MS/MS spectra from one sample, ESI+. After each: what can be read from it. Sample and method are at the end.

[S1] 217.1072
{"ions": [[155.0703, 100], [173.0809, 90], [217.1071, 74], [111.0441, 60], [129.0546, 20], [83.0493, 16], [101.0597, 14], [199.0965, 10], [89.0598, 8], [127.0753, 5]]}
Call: The ion is C10H17O5+. Possibly formed in the source. (p = 0.99). tR 5.1 min.
Fragment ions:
  217.1071 C10H17O5+ (precursor)
  199.0965 C10H15O4+
  173.0809 C8H13O4+
  155.0703 C8H11O3+
  129.0546 C6H9O3+
  127.0753 C7H11O2+
  111.0441 C6H7O2+
  101.0597 C5H9O2+
  89.0598 C4H9O2+
  83.0493 C5H7O+

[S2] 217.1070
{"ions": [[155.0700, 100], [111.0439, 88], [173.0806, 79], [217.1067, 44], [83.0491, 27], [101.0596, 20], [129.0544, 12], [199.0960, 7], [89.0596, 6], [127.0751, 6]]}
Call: The ion is C10H17O5+. (p = 0.99). tR 4.7 min.
Fragment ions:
  217.1067 C10H17O5+ (precursor)
  199.0960 C10H15O4+
  173.0806 C8H13O4+
  155.0700 C8H11O3+
  129.0544 C6H9O3+
  127.0751 C7H11O2+
  111.0439 C6H7O2+
  101.0596 C5H9O2+
  89.0596 C4H9O2+
  83.0491 C5H7O+

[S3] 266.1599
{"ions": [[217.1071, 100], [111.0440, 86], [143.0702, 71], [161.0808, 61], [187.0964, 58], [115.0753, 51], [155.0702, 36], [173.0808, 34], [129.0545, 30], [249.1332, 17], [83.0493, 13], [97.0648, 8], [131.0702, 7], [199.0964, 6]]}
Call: Likely formula C11H20O6 ([M+NH4]+, ion C11H24NO6+). (p = 1.00). tR 5.0 min.
Candidates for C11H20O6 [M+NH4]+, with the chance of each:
  6-O-[2-(2-hydroxyethoxy)ethyl] 1-O-methyl hexanedioate, COC(=O)CCCCC(=O)OCCOCCO (in silico), p=15%
  O=C(O)CCCCCC(=O)OCCOCCO (in silico), p=3%
  other, p=82%
Fragment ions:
  249.1332 C11H21O6+
  217.1071 C10H17O5+
  199.0964 C10H15O4+
  187.0964 C9H15O4+
  173.0808 C8H13O4+
  161.0808 C7H13O4+
  155.0702 C8H11O3+
  143.0702 C7H11O3+
  131.0702 C6H11O3+
  129.0545 C6H9O3+
  115.0753 C6H11O2+
  111.0440 C6H7O2+
  97.0648 C6H9O+
  83.0493 C5H7O+

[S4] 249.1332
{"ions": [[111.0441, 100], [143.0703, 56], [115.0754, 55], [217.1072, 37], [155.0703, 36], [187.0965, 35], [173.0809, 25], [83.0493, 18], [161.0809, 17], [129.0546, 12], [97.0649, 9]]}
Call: The ion is C11H21O6+. (p = 1.00). tR 4.9 min.
Fragment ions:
  217.1072 C10H17O5+
  187.0965 C9H15O4+
  173.0809 C8H13O4+
  161.0809 C7H13O4+
  155.0703 C8H11O3+
  143.0703 C7H11O3+
  129.0546 C6H9O3+
  115.0754 C6H11O2+
  111.0441 C6H7O2+
  97.0649 C6H9O+
  83.0493 C5H7O+

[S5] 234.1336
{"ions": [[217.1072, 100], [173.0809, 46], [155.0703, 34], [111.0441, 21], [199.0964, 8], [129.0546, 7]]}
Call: The ion is C10H20NO5+. (p = 1.00). tR 4.9 min.
Fragment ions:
  217.1072 C10H17O5+
  199.0964 C10H15O4+
  173.0809 C8H13O4+
  155.0703 C8H11O3+
  129.0546 C6H9O3+
  111.0441 C6H7O2+

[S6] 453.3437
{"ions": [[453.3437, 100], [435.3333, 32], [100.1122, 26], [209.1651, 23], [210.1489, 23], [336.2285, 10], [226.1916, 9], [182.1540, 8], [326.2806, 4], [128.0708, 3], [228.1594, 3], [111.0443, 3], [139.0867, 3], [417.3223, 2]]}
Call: The ion is C24H45N4O4+. Class: Lactams. (p = 1.00). tR 5.1 min.
Fragment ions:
  453.3437 C24H45N4O4+ (precursor)
  435.3333 C24H43N4O3+
  417.3223 C24H41N4O2+
  336.2285 C18H30N3O3+
  326.2806 C18H36N3O2+
  228.1594 C12H22NO3+
  226.1916 C12H24N3O+
  210.1489 C12H20NO2+
  209.1651 C12H21N2O+
  182.1540 C11H20NO+
  139.0867 C7H11N2O+
  128.0708 C6H10NO2+
  111.0443 C6H7O2+
  100.1122 C6H14N+

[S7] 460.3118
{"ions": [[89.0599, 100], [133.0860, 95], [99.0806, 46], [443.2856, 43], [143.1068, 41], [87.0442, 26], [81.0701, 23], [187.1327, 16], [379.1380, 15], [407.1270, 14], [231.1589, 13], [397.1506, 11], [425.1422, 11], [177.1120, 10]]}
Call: Likely formula C20H42O10 ([M+NH4]+, ion C20H46NO10+). (p = 0.97). tR 5.0 min.
Fragment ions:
  443.2856 C20H43O10+
  231.1589 C12H23O4+
  187.1327 C10H19O3+
  177.1120 C8H17O4+
  143.1068 C8H15O2+
  133.0860 C6H13O3+
  99.0806 C6H11O+
  89.0599 C4H9O2+
  87.0442 C4H7O2+
  81.0701 C6H9+

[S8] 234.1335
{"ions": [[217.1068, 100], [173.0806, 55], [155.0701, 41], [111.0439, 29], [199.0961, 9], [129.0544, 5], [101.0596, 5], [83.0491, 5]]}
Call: The ion is C10H20NO5+. (p = 1.00). tR 4.7 min.
Fragment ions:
  217.1068 C10H17O5+
  199.0961 C10H15O4+
  173.0806 C8H13O4+
  155.0701 C8H11O3+
  129.0544 C6H9O3+
  111.0439 C6H7O2+
  101.0596 C5H9O2+
  83.0491 C5H7O+

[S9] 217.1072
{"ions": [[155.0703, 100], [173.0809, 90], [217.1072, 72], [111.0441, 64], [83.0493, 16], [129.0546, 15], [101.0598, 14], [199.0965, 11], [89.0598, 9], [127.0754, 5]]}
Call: The ion is C10H17O5+. Possibly formed in the source. (p = 0.99). tR 5.0 min.
Fragment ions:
  217.1072 C10H17O5+ (precursor)
  199.0965 C10H15O4+
  173.0809 C8H13O4+
  155.0703 C8H11O3+
  129.0546 C6H9O3+
  127.0754 C7H11O2+
  111.0441 C6H7O2+
  101.0598 C5H9O2+
  89.0598 C4H9O2+
  83.0493 C5H7O+

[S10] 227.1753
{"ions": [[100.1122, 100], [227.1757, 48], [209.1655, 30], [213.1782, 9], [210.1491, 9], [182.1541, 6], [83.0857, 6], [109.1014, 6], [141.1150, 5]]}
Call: The ion is C12H23N2O2+. (p = 0.99). tR 4.8 min.
Fragment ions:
  227.1757 C12H23N2O2+ (precursor)
  210.1491 C12H20NO2+
  209.1655 C12H21N2O+
  182.1541 C11H20NO+
  109.1014 C8H13+
  100.1122 C6H14N+
  83.0857 C6H11+

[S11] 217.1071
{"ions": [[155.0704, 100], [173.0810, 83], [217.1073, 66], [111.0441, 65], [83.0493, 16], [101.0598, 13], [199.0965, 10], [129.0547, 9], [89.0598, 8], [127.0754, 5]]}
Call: The ion is C10H17O5+. Possibly formed in the source. (p = 0.99). tR 4.9 min.
Fragment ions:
  217.1073 C10H17O5+ (precursor)
  199.0965 C10H15O4+
  173.0810 C8H13O4+
  155.0704 C8H11O3+
  129.0547 C6H9O3+
  127.0754 C7H11O2+
  111.0441 C6H7O2+
  101.0598 C5H9O2+
  89.0598 C4H9O2+
  83.0493 C5H7O+

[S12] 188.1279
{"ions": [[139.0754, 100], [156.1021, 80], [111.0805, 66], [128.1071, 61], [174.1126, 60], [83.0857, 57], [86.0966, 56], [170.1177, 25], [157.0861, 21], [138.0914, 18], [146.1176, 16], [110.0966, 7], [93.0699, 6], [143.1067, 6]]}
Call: Likely formula C9H17NO3 ([M+H]+, ion C9H18NO3+). Class: Fatty Acyls. (p = 0.93). tR 4.7 min.
Candidates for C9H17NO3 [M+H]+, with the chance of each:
  methyl 8-amino-8-oxooctanoate, COC(=O)CCCCCCC(N)=O, p=35%
  9-amino-9-oxononanoic acid, NC(=O)CCCCCCCC(=O)O, p=4%
  other, p=61%
Fragment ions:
  174.1126 C8H16NO3+
  170.1177 C9H16NO2+
  157.0861 C8H13O3+
  156.1021 C8H14NO2+
  146.1176 C7H16NO2+
  143.1067 C8H15O2+
  139.0754 C8H11O2+
  138.0914 C8H12NO+
  128.1071 C7H14NO+
  111.0805 C7H11O+
  110.0966 C7H12N+
  93.0699 C7H9+
  86.0966 C5H12N+
  83.0857 C6H11+

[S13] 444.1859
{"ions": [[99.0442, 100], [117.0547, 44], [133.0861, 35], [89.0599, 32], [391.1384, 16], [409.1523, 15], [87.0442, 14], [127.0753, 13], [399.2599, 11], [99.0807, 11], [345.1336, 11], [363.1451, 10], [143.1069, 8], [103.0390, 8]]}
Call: Likely formula C20H26O10 ([M+NH4]+, ion C20H30NO10+). (p = 0.93). tR 4.8 min.
Fragment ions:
  391.1384 C20H23O8+
  363.1451 C19H23O7+
  345.1336 C19H21O6+
  143.1069 C8H15O2+
  133.0861 C6H13O3+
  127.0753 C7H11O2+
  117.0547 C5H9O3+
  103.0390 C4H7O3+
  99.0807 C6H11O+
  99.0442 C5H7O2+
  89.0599 C4H9O2+
  87.0442 C4H7O2+

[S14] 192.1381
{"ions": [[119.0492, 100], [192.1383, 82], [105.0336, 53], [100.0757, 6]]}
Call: The ion is C12H18NO+. Class: Benzene and substituted derivatives. (p = 1.00). tR 4.8 min.
Fragment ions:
  192.1383 C12H18NO+ (precursor)
  119.0492 C8H7O+
  105.0336 C7H5O+
  100.0757 C5H10NO+

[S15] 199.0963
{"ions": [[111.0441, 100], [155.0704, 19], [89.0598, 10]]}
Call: The ion is C10H15O4+. (p = 0.99). tR 4.7 min.
Fragment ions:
  155.0704 C8H11O3+
  111.0441 C6H7O2+
  89.0598 C4H9O2+

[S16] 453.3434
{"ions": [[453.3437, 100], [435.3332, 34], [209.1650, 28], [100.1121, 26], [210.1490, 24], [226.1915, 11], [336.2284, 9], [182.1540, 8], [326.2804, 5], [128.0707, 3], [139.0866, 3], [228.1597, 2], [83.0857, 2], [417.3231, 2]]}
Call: The ion is C24H45N4O4+. Class: Lactams. (p = 1.00). tR 4.8 min.
Fragment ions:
  453.3437 C24H45N4O4+ (precursor)
  435.3332 C24H43N4O3+
  417.3231 C24H41N4O2+
  336.2284 C18H30N3O3+
  326.2804 C18H36N3O2+
  228.1597 C12H22NO3+
  226.1915 C12H24N3O+
  210.1490 C12H20NO2+
  209.1650 C12H21N2O+
  182.1540 C11H20NO+
  139.0866 C7H11N2O+
  128.0707 C6H10NO2+
  100.1121 C6H14N+
  83.0857 C6H11+

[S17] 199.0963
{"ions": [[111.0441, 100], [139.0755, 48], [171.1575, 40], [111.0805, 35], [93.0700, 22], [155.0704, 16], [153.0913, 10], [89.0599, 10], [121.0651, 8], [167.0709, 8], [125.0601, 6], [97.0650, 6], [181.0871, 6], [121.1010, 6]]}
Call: The ion is C10H15O4+. (p = 1.00). tR 4.9 min.
Fragment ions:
  181.0871 C10H13O3+
  167.0709 C9H11O3+
  155.0704 C8H11O3+
  153.0913 C9H13O2+
  139.0755 C8H11O2+
  125.0601 C7H9O2+
  121.1010 C9H13+
  121.0651 C8H9O+
  111.0805 C7H11O+
  111.0441 C6H7O2+
  97.0650 C6H9O+
  93.0700 C7H9+
  89.0599 C4H9O2+

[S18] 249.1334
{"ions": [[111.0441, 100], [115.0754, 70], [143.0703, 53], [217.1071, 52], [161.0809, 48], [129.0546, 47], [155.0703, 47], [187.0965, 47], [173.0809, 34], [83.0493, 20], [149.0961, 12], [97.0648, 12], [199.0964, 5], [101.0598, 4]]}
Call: Likely formula C11H20O6 ([M+H]+, ion C11H21O6+). (p = 0.99). tR 5.1 min.
Candidates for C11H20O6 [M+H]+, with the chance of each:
  6-O-[2-(2-hydroxyethoxy)ethyl] 1-O-methyl hexanedioate, COC(=O)CCCCC(=O)OCCOCCO (in silico), p=13%
  O=C(O)CCCCCC(=O)OCCOCCO (in silico), p=4%
  other, p=83%
Fragment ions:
  217.1071 C10H17O5+
  199.0964 C10H15O4+
  187.0965 C9H15O4+
  173.0809 C8H13O4+
  161.0809 C7H13O4+
  155.0703 C8H11O3+
  149.0961 C10H13O+
  143.0703 C7H11O3+
  129.0546 C6H9O3+
  115.0754 C6H11O2+
  111.0441 C6H7O2+
  101.0598 C5H9O2+
  97.0648 C6H9O+
  83.0493 C5H7O+

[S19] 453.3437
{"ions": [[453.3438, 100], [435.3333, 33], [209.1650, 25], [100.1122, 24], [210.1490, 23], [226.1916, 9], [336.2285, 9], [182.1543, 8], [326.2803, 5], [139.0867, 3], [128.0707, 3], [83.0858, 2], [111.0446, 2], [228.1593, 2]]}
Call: The ion is C24H45N4O4+. Class: Lactams. (p = 1.00). tR 5.0 min.
Fragment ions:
  453.3438 C24H45N4O4+ (precursor)
  435.3333 C24H43N4O3+
  336.2285 C18H30N3O3+
  326.2803 C18H36N3O2+
  228.1593 C12H22NO3+
  226.1916 C12H24N3O+
  210.1490 C12H20NO2+
  209.1650 C12H21N2O+
  182.1543 C11H20NO+
  139.0867 C7H11N2O+
  128.0707 C6H10NO2+
  111.0446 C6H7O2+
  100.1122 C6H14N+
  83.0858 C6H11+

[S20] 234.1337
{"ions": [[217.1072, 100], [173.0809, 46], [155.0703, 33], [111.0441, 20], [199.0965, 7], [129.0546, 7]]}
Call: The ion is C10H20NO5+. (p = 1.00). tR 5.0 min.
Fragment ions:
  217.1072 C10H17O5+
  199.0965 C10H15O4+
  173.0809 C8H13O4+
  155.0703 C8H11O3+
  129.0546 C6H9O3+
  111.0441 C6H7O2+

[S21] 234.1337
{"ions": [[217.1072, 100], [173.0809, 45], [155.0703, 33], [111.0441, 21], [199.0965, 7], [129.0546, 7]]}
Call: The ion is C10H20NO5+. (p = 1.00). tR 5.1 min.
Fragment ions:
  217.1072 C10H17O5+
  199.0965 C10H15O4+
  173.0809 C8H13O4+
  155.0703 C8H11O3+
  129.0546 C6H9O3+
  111.0441 C6H7O2+

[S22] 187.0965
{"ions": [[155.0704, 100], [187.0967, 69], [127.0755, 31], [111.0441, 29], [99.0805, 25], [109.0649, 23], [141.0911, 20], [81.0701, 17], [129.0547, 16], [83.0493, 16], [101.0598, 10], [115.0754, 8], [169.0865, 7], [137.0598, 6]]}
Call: The ion is C9H15O4+. (p = 1.00). tR 5.1 min.
Fragment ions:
  187.0967 C9H15O4+ (precursor)
  169.0865 C9H13O3+
  155.0704 C8H11O3+
  141.0911 C8H13O2+
  137.0598 C8H9O2+
  129.0547 C6H9O3+
  127.0755 C7H11O2+
  115.0754 C6H11O2+
  111.0441 C6H7O2+
  109.0649 C7H9O+
  101.0598 C5H9O2+
  99.0805 C6H11O+
  83.0493 C5H7O+
  81.0701 C6H9+

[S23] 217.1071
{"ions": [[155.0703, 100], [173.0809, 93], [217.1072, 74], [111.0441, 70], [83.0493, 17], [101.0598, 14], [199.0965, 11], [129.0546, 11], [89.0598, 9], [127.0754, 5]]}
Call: The ion is C10H17O5+. (p = 0.99). tR 4.8 min.
Fragment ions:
  217.1072 C10H17O5+ (precursor)
  199.0965 C10H15O4+
  173.0809 C8H13O4+
  155.0703 C8H11O3+
  129.0546 C6H9O3+
  127.0754 C7H11O2+
  111.0441 C6H7O2+
  101.0598 C5H9O2+
  89.0598 C4H9O2+
  83.0493 C5H7O+

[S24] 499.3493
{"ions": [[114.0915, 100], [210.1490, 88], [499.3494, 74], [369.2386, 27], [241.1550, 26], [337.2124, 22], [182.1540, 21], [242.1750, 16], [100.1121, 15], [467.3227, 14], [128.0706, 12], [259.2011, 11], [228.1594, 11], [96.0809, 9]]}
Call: Likely formula C25H46N4O6 ([M+H]+, ion C25H47N4O6+). Class: Fatty Acyls. (p = 1.00). tR 5.2 min.
Fragment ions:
  499.3494 C25H47N4O6+ (precursor)
  467.3227 C24H43N4O5+
  369.2386 C19H33N2O5+
  337.2124 C18H29N2O4+
  259.2011 C13H27N2O3+
  242.1750 C13H24NO3+
  241.1550 C12H21N2O3+
  228.1594 C12H22NO3+
  210.1490 C12H20NO2+
  182.1540 C11H20NO+
  128.0706 C6H10NO2+
  114.0915 C6H12NO+
  100.1121 C6H14N+
  96.0809 C6H10N+

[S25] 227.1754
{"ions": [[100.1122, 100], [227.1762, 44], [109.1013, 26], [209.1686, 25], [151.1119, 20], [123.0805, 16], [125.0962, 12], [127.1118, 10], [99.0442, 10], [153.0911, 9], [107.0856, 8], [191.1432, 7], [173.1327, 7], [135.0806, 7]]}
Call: The ion is C12H23N2O2+. (p = 0.97). tR 5.0 min.
Fragment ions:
  227.1762 C12H23N2O2+ (precursor)
  153.0911 C9H13O2+
  151.1119 C10H15O+
  135.0806 C9H11O+
  127.1118 C8H15O+
  125.0962 C8H13O+
  123.0805 C8H11O+
  109.1013 C8H13+
  107.0856 C8H11+
  100.1122 C6H14N+
  99.0442 C5H7O2+

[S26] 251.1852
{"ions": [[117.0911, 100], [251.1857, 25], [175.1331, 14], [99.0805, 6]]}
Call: The ion is C12H27O5+. Class: Organooxygen compounds. (p = 1.00). tR 4.7 min.
Fragment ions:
  251.1857 C12H27O5+ (precursor)
  175.1331 C9H19O3+
  117.0911 C6H13O2+
  99.0805 C6H11O+

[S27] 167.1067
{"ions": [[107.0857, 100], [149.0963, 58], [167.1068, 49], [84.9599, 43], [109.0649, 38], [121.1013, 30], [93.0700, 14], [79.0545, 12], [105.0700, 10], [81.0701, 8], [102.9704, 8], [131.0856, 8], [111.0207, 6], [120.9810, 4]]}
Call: The ion is C10H15O2+. Possibly formed in the source. (p = 1.00). tR 4.7 min.
Fragment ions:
  167.1068 C10H15O2+ (precursor)
  149.0963 C10H13O+
  131.0856 C10H11+
  121.1013 C9H13+
  109.0649 C7H9O+
  107.0857 C8H11+
  105.0700 C8H9+
  93.0700 C7H9+
  81.0701 C6H9+
  79.0545 C6H7+

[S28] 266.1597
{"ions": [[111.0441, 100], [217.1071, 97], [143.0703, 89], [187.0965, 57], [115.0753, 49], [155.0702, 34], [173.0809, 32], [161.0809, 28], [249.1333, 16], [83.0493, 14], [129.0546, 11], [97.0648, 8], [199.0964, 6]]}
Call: Likely formula C11H20O6 ([M+NH4]+, ion C11H24NO6+). (p = 1.00). tR 4.9 min.
Candidates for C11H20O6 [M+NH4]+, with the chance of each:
  6-O-[2-(2-hydroxyethoxy)ethyl] 1-O-methyl hexanedioate, COC(=O)CCCCC(=O)OCCOCCO (in silico), p=15%
  O=C(O)CCCCCC(=O)OCCOCCO (in silico), p=3%
  other, p=82%
Fragment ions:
  249.1333 C11H21O6+
  217.1071 C10H17O5+
  199.0964 C10H15O4+
  187.0965 C9H15O4+
  173.0809 C8H13O4+
  161.0809 C7H13O4+
  155.0702 C8H11O3+
  143.0703 C7H11O3+
  129.0546 C6H9O3+
  115.0753 C6H11O2+
  111.0441 C6H7O2+
  97.0648 C6H9O+
  83.0493 C5H7O+

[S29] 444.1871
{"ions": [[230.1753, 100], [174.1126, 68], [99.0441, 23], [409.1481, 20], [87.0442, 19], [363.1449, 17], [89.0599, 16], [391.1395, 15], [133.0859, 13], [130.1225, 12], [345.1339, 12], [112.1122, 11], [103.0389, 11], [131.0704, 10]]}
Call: Ion formula probably C20H30NO10+. (p = 0.84). tR 4.9 min.
Fragment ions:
  409.1481 C20H25O9+
  391.1395 C20H23O8+
  363.1449 C19H23O7+
  345.1339 C19H21O6+
  230.1753 C12H24NO3+
  174.1126 C8H16NO3+
  133.0859 C6H13O3+
  131.0704 C6H11O3+
  103.0389 C4H7O3+
  99.0441 C5H7O2+
  89.0599 C4H9O2+
  87.0442 C4H7O2+

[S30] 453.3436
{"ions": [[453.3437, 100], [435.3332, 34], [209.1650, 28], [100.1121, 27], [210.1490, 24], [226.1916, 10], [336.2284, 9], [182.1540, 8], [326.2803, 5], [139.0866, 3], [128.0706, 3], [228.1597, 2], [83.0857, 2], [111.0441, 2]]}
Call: The ion is C24H45N4O4+. Class: Lactams. (p = 1.00). tR 4.9 min.
Fragment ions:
  453.3437 C24H45N4O4+ (precursor)
  435.3332 C24H43N4O3+
  336.2284 C18H30N3O3+
  326.2803 C18H36N3O2+
  228.1597 C12H22NO3+
  226.1916 C12H24N3O+
  210.1490 C12H20NO2+
  209.1650 C12H21N2O+
  182.1540 C11H20NO+
  139.0866 C7H11N2O+
  128.0706 C6H10NO2+
  111.0441 C6H7O2+
  100.1121 C6H14N+
  83.0857 C6H11+

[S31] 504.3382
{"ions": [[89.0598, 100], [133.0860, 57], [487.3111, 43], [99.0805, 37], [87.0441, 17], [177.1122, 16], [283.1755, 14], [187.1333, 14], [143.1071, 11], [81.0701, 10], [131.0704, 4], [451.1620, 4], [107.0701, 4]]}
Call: Likely formula C22H46O11 ([M+NH4]+, ion C22H50NO11+). Class: Organooxygen compounds. (p = 0.98). tR 5.1 min.
Fragment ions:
  487.3111 C22H47O11+
  283.1755 C12H27O7+
  187.1333 C10H19O3+
  177.1122 C8H17O4+
  143.1071 C8H15O2+
  133.0860 C6H13O3+
  131.0704 C6H11O3+
  107.0701 C4H11O3+
  99.0805 C6H11O+
  89.0598 C4H9O2+
  87.0441 C4H7O2+
  81.0701 C6H9+

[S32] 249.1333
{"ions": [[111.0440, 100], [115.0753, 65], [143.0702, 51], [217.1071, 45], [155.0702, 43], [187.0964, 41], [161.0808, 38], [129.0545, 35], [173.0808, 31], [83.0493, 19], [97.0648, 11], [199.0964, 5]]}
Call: The ion is C11H21O6+. (p = 1.00). tR 5.0 min.
Fragment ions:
  217.1071 C10H17O5+
  199.0964 C10H15O4+
  187.0964 C9H15O4+
  173.0808 C8H13O4+
  161.0808 C7H13O4+
  155.0702 C8H11O3+
  143.0702 C7H11O3+
  129.0545 C6H9O3+
  115.0753 C6H11O2+
  111.0440 C6H7O2+
  97.0648 C6H9O+
  83.0493 C5H7O+

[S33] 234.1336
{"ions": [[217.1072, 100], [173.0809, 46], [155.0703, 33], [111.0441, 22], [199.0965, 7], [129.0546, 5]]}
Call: The ion is C10H20NO5+. (p = 1.00). tR 4.8 min.
Fragment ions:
  217.1072 C10H17O5+
  199.0965 C10H15O4+
  173.0809 C8H13O4+
  155.0703 C8H11O3+
  129.0546 C6H9O3+
  111.0441 C6H7O2+

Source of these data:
Source given for the study: environmental samples
MS platform: Q Exactive
Study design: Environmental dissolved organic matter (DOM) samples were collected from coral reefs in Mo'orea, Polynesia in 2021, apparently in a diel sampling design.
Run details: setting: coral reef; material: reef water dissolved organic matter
Project: Moorea2021 Diel PearlJam Recharge
